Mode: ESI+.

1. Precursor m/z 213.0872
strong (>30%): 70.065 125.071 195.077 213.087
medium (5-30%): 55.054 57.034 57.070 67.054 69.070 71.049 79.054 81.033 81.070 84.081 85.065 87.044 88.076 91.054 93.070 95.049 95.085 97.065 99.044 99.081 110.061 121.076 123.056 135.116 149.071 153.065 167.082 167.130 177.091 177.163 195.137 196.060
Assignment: C9H13N2O4+; most likely C9H12N2O4 as [M+H]+. No structure assigned. (p = 0.82). Retention 1.1 min.
Peaks:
55.054 C4H7+
57.034 C3H5O+
57.070 C4H9+
67.054 C5H7+
69.070 C5H9+
70.065 C4H8N+
71.049 C4H7O+
79.054 C6H7+
81.033 C5H5O+
81.070 C6H9+
84.081 C5H10N+
85.065 C5H9O+
87.044 C4H7O2+
88.076 C4H10NO+
91.054 C7H7+
93.070 C7H9+
95.049 C6H7O+
95.085 C7H11+
97.065 C6H9O+
99.044 C5H7O2+
99.081 C6H11O+
110.061 C6H8NO+
121.076 C7H9N2+
123.056 C6H7N2O+
125.071 C6H9N2O+
149.071 C8H9N2O+
153.065 C7H9N2O2+
167.082 C8H11N2O2+
195.077 C9H11N2O3+
196.060 C9H10NO4+
213.087 C9H13N2O4+ (precursor)

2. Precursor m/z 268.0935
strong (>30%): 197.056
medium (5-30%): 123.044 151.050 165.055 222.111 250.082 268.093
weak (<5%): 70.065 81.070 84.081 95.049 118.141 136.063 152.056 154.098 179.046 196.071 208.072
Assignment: C11H14N3O5+; most likely C11H13N3O5 as [M+H]+. No structure assigned. (p = 0.74). Retention 1.4 min.
Peaks:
84.081 C5H10N+
123.044 C7H7O2+
151.050 C7H7N2O2+
152.056 C4H10NO5+
165.055 C9H9O3+
197.056 C8H9N2O4+
250.082 C11H12N3O4+
268.093 C11H14N3O5+ (precursor)

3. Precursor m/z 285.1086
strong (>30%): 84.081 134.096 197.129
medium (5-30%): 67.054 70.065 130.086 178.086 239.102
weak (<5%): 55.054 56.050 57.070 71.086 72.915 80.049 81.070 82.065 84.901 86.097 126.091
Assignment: Formula only (level 4): C12H16N2O6, [M+H]+. Retention 3.2 min.
Peaks:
67.054 C5H7+
70.065 C4H8N+
82.065 C5H8N+
84.081 C5H10N+
86.097 C5H12N+
130.086 C6H12NO2+
134.096 C9H12N+
178.086 C10H12NO2+
197.129 C10H17N2O2+
239.102 C11H15N2O4+

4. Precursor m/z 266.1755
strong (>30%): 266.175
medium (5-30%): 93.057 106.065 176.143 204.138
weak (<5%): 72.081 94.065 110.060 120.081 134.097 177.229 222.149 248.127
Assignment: Composition C15H24NO3+; not identified further. (p = 0.97). Retention 3.5 min.
Peaks:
72.081 C4H10N+
93.057 C6H7N+•
94.065 C6H8N+
106.065 C7H8N+
110.060 C6H8NO+
120.081 C8H10N+
134.097 C9H12N+
176.143 C12H18N+
204.138 C13H18NO+
222.149 C13H20NO2+
266.175 C15H24NO3+ (precursor)

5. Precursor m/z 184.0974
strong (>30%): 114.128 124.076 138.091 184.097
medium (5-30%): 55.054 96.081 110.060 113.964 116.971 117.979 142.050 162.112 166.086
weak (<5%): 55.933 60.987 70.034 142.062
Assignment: Composition C9H14NO3+; not identified further. (p = 1.00). Retention 3.9 min.
Peaks:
55.054 C4H7+
96.081 C6H10N+
110.060 C6H8NO+
124.076 C7H10NO+
138.091 C8H12NO+
142.050 C6H8NO3+
166.086 C9H12NO2+
184.097 C9H14NO3+ (precursor)

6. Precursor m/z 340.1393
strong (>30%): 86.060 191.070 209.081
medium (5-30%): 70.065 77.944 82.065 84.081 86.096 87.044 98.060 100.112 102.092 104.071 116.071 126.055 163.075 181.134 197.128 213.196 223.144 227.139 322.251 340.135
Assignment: C16H22NO7+; most likely C16H21NO7 as [M+H]+. No structure assigned. Class: Carboxylic acids and derivatives. (p = 0.94). Retention 3.9 min.
Peaks:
70.065 C4H8N+
82.065 C5H8N+
84.081 C5H10N+
86.060 C4H8NO+
86.096 C5H12N+
87.044 C4H7O2+
98.060 C5H8NO+
100.112 C6H14N+
102.092 C5H12NO+
104.071 C4H10NO2+
116.071 C5H10NO2+
126.055 C6H8NO2+
163.075 C10H11O2+
191.070 C11H11O3+
209.081 C11H13O4+
340.135 C16H22NO7+ (precursor)

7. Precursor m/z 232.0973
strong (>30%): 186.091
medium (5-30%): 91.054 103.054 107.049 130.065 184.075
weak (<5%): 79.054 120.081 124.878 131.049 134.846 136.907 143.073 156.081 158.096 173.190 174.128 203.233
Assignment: Level 3: related to the [M+H]+ ion of 3-phenyl-2-pyrrolylpropanoic acid, O=C(O)C(Cc1ccccc1)n1cccc1, with +O (+15.9949 Da). So [M+H]+ of C13H13NO3. Treat the relationship as a lead only. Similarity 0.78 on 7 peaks. Retention 4.3 min.
Peaks:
79.054 C6H7+
91.054 C7H7+
103.054 C8H7+
107.049 C7H7O+
131.049 C9H7O+
184.075 C12H10NO+
186.091 C12H12NO+

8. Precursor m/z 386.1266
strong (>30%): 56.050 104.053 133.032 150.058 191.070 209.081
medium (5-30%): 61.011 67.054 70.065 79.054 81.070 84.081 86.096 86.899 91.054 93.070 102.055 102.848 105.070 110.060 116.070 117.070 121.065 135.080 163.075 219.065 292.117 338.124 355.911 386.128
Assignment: C17H24NO7S+; most likely C17H23NO7S as [M+H]+. No structure assigned. (p = 0.95). Retention 4.4 min.
Peaks:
56.050 C3H6N+
61.011 C2H5S+
67.054 C5H7+
70.065 C4H8N+
79.054 C6H7+
81.070 C6H9+
84.081 C5H10N+
86.096 C5H12N+
91.054 C7H7+
93.070 C7H9+
102.055 C4H8NO2+
104.053 C4H10NS+
105.070 C8H9+
110.060 C6H8NO+
116.070 C5H10NO2+
117.070 C9H9+
121.065 C8H9O+
133.032 C5H9O2S+
135.080 C9H11O+
150.058 C5H12NO2S+
163.075 C10H11O2+
191.070 C11H11O3+
209.081 C11H13O4+
219.065 C12H11O4+
292.117 C15H18NO5+
338.124 C16H20NO7+
386.128 C17H24NO7S+ (precursor)

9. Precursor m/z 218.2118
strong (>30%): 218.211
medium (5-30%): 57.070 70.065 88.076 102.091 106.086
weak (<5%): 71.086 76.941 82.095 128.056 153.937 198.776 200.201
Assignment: Composition C12H28NO2+; not identified further. Class: Organonitrogen compounds. (p = 1.00). Retention 4.6 min.
Peaks:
57.070 C4H9+
70.065 C4H8N+
71.086 C5H11+
88.076 C4H10NO+
102.091 C5H12NO+
106.086 C4H12NO2+
200.201 C12H26NO+
218.211 C12H28NO2+ (precursor)

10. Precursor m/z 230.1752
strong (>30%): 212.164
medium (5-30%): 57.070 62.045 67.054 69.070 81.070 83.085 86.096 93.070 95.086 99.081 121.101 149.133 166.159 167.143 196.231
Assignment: C12H24NO3+; most likely C12H23NO3 as [M+H]+. No structure assigned. Class: Fatty Acyls. (p = 0.93). Retention 5.0 min.
Candidates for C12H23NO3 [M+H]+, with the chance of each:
12-amino-12-oxododecanoic acid, NC(=O)CCCCCCCCCCC(=O)O (in silico) 0.21
not listed 0.79
Peaks:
57.070 C4H9+
67.054 C5H7+
69.070 C5H9+
81.070 C6H9+
83.085 C6H11+
86.096 C5H12N+
93.070 C7H9+
95.086 C7H11+
99.081 C6H11O+
121.101 C9H13+
149.133 C11H17+
166.159 C11H20N+
167.143 C11H19O+
212.164 C12H22NO2+

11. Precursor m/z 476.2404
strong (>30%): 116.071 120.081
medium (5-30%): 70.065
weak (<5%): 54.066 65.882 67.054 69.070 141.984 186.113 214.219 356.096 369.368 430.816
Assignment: C24H34N3O7+; most likely C24H33N3O7 as [M+H]+. No structure assigned. Class: Carboxylic acids and derivatives. (p = 0.98). Retention 5.1 min.
Candidates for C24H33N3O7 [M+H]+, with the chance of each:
CCC(C)C(NC(=O)CCC(=O)O)C(=O)NC(Cc1ccccc1)C(=O)N1CCCC1C(=O)O (in silico) 0.17
not listed 0.83
Peaks:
70.065 C4H8N+
116.071 C5H10NO2+
120.081 C8H10N+

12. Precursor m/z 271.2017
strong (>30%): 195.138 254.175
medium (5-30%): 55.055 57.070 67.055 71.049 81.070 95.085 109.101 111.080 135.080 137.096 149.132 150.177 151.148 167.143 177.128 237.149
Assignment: C14H27N2O3+; most likely C14H23NO3 as [M+NH4]+. No structure assigned. (p = 0.73). Retention 5.4 min.
Peaks:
55.055 C4H7+
57.070 C4H9+
67.055 C5H7+
71.049 C4H7O+
81.070 C6H9+
95.085 C7H11+
109.101 C8H13+
111.080 C7H11O+
135.080 C9H11O+
137.096 C9H13O+
149.132 C11H17+
151.148 C11H19+
167.143 C11H19O+
177.128 C12H17O+
195.138 C12H19O2+
254.175 C14H24NO3+

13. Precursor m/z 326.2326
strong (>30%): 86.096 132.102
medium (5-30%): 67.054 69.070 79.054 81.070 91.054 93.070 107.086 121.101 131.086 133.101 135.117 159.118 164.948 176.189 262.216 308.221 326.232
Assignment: Composition C18H32NO4+; not identified further. (p = 1.00). Retention 5.7 min.
Candidates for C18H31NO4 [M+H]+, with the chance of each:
N-<9,10-dihydrojasmonoyl>-(S)-isoleucine, CCCCCC1C(=O)CCC1CC(=O)NC(C(=O)O)C(C)CC 0.21
not listed 0.79
Peaks:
67.054 C5H7+
69.070 C5H9+
79.054 C6H7+
81.070 C6H9+
86.096 C5H12N+
91.054 C7H7+
93.070 C7H9+
107.086 C8H11+
121.101 C9H13+
131.086 C10H11+
132.102 C6H14NO2+
133.101 C10H13+
135.117 C10H15+
159.118 C12H15+
262.216 C17H28NO+
308.221 C18H30NO3+
326.232 C18H32NO4+ (precursor)

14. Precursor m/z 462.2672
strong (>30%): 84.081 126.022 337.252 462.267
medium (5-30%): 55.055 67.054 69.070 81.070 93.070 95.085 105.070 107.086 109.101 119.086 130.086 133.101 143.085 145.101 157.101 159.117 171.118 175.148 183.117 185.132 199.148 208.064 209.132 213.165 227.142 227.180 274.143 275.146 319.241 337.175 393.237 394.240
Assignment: Best ion formula, uncertain: C26H40NO4S+. (p = 0.54). Retention 5.7 min.
Peaks:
55.055 C4H7+
67.054 C5H7+
69.070 C5H9+
81.070 C6H9+
84.081 C5H10N+
93.070 C7H9+
95.085 C7H11+
105.070 C8H9+
107.086 C8H11+
109.101 C8H13+
119.086 C9H11+
126.022 C2H8NO3S+
130.086 C6H12NO2+
133.101 C10H13+
143.085 C11H11+
145.101 C11H13+
157.101 C12H13+
159.117 C12H15+
171.118 C13H15+
175.148 C13H19+
183.117 C14H15+
185.132 C14H17+
199.148 C15H19+
208.064 C7H14NO4S+
209.132 C16H17+
227.142 C16H19O+
227.180 C17H23+
274.143 C16H20NO3+
275.146 C17H23OS+
319.241 C24H31+
337.252 C24H33O+
394.240 C22H36NO3S+
462.267 C26H40NO4S+ (precursor)

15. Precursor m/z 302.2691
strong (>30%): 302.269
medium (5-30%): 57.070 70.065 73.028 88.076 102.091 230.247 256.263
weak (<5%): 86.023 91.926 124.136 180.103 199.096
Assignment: C17H36NO3+; most likely C17H35NO3 as [M+H]+. No structure assigned. (p = 0.75). Retention 6.0 min.
Peaks:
57.070 C4H9+
70.065 C4H8N+
73.028 C3H5O2+
88.076 C4H10NO+
102.091 C5H12NO+
230.247 C14H32NO+
256.263 C16H34NO+
302.269 C17H36NO3+ (precursor)

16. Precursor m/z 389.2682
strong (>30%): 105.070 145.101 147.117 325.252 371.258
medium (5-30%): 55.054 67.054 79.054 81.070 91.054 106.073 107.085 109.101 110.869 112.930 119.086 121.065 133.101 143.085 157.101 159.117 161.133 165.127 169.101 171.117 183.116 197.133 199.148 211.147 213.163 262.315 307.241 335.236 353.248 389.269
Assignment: Level 3: related to the [M+H]+ ion of Carda-5,20(22)-dienolide, 3,14-dihydroxy-, (3beta,9xi)-, CC12CCC(O)CC1=CCC1C2CCC2(C)C(C3=CC(=O)OC3)CCC12O, with +CH4 (+16.0313 Da). Likely C24H36O4, observed as [M+H]+. The link is tentative. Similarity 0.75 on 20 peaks. Retention 6.4 min.
Peaks:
55.054 C4H7+
67.054 C5H7+
79.054 C6H7+
81.070 C6H9+
91.054 C7H7+
105.070 C8H9+
107.085 C8H11+
109.101 C8H13+
119.086 C9H11+
133.101 C10H13+
143.085 C11H11+
145.101 C11H13+
147.117 C11H15+
157.101 C12H13+
159.117 C12H15+
161.133 C12H17+
171.117 C13H15+
307.241 C23H31+
325.252 C23H33O+
335.236 C24H31O+
353.248 C24H33O2+
371.258 C24H35O3+
389.269 C24H37O4+ (precursor)

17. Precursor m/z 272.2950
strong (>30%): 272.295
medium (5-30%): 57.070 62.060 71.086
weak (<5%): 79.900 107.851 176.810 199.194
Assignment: C17H38NO+; most likely C17H37NO as [M+H]+. No structure assigned. (p = 0.94). Retention 6.6 min.
Candidates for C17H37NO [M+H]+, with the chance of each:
CCCCCCCCCCCCCC(C)NCCO (in silico) 0.12
2-pentadecoxyethanamine, CCCCCCCCCCCCCCCOCCN 0.10
not listed 0.78
Peaks:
57.070 C4H9+
62.060 C2H8NO+
71.086 C5H11+
272.295 C17H38NO+ (precursor)

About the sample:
Sample origin: Mus musculus
Mass spectrometer: Q Exactive
Method: Q Exactive
Material: feces
Strain: C57BL/6J
Title: Hyperglycemic Gut Antibiotic Resilience
